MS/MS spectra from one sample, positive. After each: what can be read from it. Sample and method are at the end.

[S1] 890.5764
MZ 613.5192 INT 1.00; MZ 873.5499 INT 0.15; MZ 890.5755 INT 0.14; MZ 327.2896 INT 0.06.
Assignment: C46H85NO13P+; most likely C46H81O13P as [M+NH4]+. No structure assigned. Likely class: Glycerophospholipids. (p = 0.99). Retention time: 5.5 min.
Fragment ions: 327.2896 = C20H39O3+; 613.5192 = C40H69O4+; 873.5499 = C46H82O13P+ loss of NH3; 890.5755 = precursor

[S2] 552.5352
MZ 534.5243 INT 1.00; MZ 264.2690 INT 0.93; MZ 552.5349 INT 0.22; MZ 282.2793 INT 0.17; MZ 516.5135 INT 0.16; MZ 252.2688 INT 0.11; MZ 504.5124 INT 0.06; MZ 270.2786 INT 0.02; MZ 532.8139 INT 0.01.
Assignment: [M+H]+ of Cer 18:1;O2/17:0, C35H69NO3 (rule-based lipid annotation). Double-bond positions are not determined. Retention time: 7.1 min.
Fragment ions: 252.2688 = C17H34N+; 264.2690 = C18H34N+; 282.2793 = C18H36NO+; 504.5124 = C34H66NO+ loss of CH4O2; 516.5135 = C35H66NO+ loss of 2 H2O; 534.5243 = C35H68NO2+ loss of H2O; 552.5349 = precursor

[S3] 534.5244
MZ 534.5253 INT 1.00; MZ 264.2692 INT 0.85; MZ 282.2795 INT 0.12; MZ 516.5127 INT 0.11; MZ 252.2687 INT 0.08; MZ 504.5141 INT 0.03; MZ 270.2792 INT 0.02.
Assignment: Composition C35H68NO2+; not identified further. Likely class: Sphingolipids. (p = 1.00). Retention time: 7.1 min.
Fragment ions: 252.2687 = C17H34N+; 264.2692 = C18H34N+; 282.2795 = C18H36NO+; 516.5127 = C35H66NO+ loss of H2O; 534.5253 = precursor

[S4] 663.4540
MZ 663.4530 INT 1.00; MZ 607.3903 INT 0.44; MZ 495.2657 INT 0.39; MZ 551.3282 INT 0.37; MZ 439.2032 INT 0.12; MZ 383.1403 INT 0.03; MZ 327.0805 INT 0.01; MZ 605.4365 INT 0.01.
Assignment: [M+H]+, C42H63O4P, CC(C)(C)c1ccc(OP(=O)(Oc2ccc(C(C)(C)C)cc2C(C)(C)C)Oc2ccc(C(C)(C)C)cc2C(C)(C)C)c(C(C)(C)C)c1, Tris(2,4-di-tert-butylphenyl)phosphate [level 2]. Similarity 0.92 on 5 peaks. Retention time: 7.7 min.
Fragment ions: 383.1403 = C22H24O4P+; 439.2032 = C26H32O4P+; 495.2657 = C30H40O4P+ loss of C12H24; 551.3282 = C34H48O4P+ loss of C8H16; 607.3903 = C38H56O4P+ loss of C4H8; 663.4530 = precursor

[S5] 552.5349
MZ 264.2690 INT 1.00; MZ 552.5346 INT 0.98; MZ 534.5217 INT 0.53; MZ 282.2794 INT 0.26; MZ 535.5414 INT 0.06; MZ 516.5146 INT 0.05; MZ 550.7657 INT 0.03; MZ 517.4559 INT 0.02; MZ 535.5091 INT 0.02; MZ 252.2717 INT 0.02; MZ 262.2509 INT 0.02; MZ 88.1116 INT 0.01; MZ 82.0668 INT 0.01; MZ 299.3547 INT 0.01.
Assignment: Level 3: Cer 18:1;O2/17:0 | C35H69NO3 | [M+H]+. Double-bond positions are not determined. Retention time: 7.9 min.
Fragment ions: 264.2690 = C18H34N+; 282.2794 = C18H36NO+; 516.5146 = C35H66NO+ loss of 2 H2O; 552.5346 = precursor

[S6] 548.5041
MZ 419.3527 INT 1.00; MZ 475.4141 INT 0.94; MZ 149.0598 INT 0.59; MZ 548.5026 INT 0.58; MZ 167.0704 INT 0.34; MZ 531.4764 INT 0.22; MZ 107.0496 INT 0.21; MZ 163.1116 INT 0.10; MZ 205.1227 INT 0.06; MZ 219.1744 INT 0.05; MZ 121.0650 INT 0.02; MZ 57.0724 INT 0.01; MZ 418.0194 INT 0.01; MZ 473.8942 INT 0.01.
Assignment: Composition C35H66NO3+; not identified further. (p = 1.00). Retention time: 8.2 min.
Fragment ions: 107.0496 = C7H7O+; 149.0598 = C9H9O2+; 163.1116 = C11H15O+; 167.0704 = C9H11O3+; 205.1227 = C13H17O2+; 219.1744 = C15H23O+; 419.3527 = C27H47O3+ loss of C8H19N; 475.4141 = C31H55O3+ loss of C4H11N; 531.4764 = C35H63O3+ loss of NH3; 548.5026 = precursor

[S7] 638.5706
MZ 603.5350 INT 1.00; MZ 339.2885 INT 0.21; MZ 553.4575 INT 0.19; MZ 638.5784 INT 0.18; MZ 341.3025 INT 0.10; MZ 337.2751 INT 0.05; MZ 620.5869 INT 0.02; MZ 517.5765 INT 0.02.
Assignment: [M+NH4]+ of DG 36:2, C39H72O5 (rule-based lipid annotation). Retention time: 8.2 min.
Fragment ions: 337.2751 = C21H37O3+; 339.2885 = C21H39O3+; 603.5350 = C39H71O4+ loss of H2O + NH3; 638.5784 = precursor

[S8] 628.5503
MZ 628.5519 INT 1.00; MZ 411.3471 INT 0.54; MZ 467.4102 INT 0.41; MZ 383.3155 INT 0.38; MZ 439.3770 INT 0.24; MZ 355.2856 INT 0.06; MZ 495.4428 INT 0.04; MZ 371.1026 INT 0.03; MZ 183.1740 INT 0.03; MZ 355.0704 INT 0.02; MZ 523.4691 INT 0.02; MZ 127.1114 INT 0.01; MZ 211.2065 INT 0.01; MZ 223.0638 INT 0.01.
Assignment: triacylglycerol; TG 34:0; C37H70O6; [M+NH4]+. Sum composition; the individual chains are not resolved. Retention time: 8.3 min.
Fragment ions: 183.1740 = C12H23O+; 355.2856 = C21H39O4+; 383.3155 = C23H43O4+; 411.3471 = C25H47O4+; 439.3770 = C27H51O4+ loss of C10H23NO2; 467.4102 = C29H55O4+ loss of C8H19NO2; 495.4428 = C31H59O4+ loss of C6H15NO2; 628.5519 = precursor

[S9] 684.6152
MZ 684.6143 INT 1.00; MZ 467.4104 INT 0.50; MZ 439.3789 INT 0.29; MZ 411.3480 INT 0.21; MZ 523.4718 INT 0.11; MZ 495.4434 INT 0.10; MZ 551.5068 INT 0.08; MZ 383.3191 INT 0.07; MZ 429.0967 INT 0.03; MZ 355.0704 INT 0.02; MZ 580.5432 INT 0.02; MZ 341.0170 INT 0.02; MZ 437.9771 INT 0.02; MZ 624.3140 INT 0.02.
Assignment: Lipid: TG 38:0 (C41H78O6, [M+NH4]+). Retention time: 9.2 min.
Fragment ions: 411.3480 = C25H47O4+; 439.3789 = C27H51O4+; 467.4104 = C29H55O4+; 495.4434 = C31H59O4+ loss of C10H23NO2; 523.4718 = C33H63O4+ loss of C8H19NO2; 684.6143 = precursor

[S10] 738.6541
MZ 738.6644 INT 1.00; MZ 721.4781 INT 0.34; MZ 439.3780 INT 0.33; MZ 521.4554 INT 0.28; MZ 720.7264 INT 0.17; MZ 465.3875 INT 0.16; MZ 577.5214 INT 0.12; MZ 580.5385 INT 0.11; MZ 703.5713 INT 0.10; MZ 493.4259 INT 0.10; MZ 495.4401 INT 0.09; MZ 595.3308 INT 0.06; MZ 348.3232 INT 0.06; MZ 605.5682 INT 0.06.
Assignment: No confident match or formula. Retention time: 9.6 min.

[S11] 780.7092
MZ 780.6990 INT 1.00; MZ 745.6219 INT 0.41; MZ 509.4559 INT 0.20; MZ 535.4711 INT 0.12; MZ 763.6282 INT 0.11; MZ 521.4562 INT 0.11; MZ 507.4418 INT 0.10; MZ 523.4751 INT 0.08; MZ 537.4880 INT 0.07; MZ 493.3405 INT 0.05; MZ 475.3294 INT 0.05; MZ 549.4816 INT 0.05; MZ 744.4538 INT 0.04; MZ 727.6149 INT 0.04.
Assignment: Lipid: TG 45:1 (C48H90O6, [M+NH4]+). Only the total of carbons and double bonds is known. Retention time: 10.1 min.
Fragment ions: 507.4418 = C32H59O4+; 509.4559 = C32H61O4+; 521.4562 = C33H61O4+; 523.4751 = C33H63O4+; 535.4711 = C34H63O4+; 537.4880 = C34H65O4+; 780.6990 = precursor

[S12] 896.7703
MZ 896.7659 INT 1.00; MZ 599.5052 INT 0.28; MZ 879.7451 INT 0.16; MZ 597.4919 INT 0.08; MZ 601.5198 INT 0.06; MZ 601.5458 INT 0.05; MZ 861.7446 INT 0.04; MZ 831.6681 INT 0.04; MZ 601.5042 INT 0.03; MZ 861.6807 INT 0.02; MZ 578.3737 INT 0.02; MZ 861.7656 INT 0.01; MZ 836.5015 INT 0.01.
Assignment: Lipid: TG 54:6 (C57H98O6, [M+NH4]+). Only the total of carbons and double bonds is known. Retention time: 10.1 min.
Fragment ions: 599.5052 = C39H67O4+; 601.5198 = C39H69O4+; 601.5458 = C39H71NO3+•; 879.7451 = C57H99O6+ loss of NH3; 896.7659 = precursor

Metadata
Method: reversed phase LC-QTOF
Material: lipid standards
Run type: standard
Study: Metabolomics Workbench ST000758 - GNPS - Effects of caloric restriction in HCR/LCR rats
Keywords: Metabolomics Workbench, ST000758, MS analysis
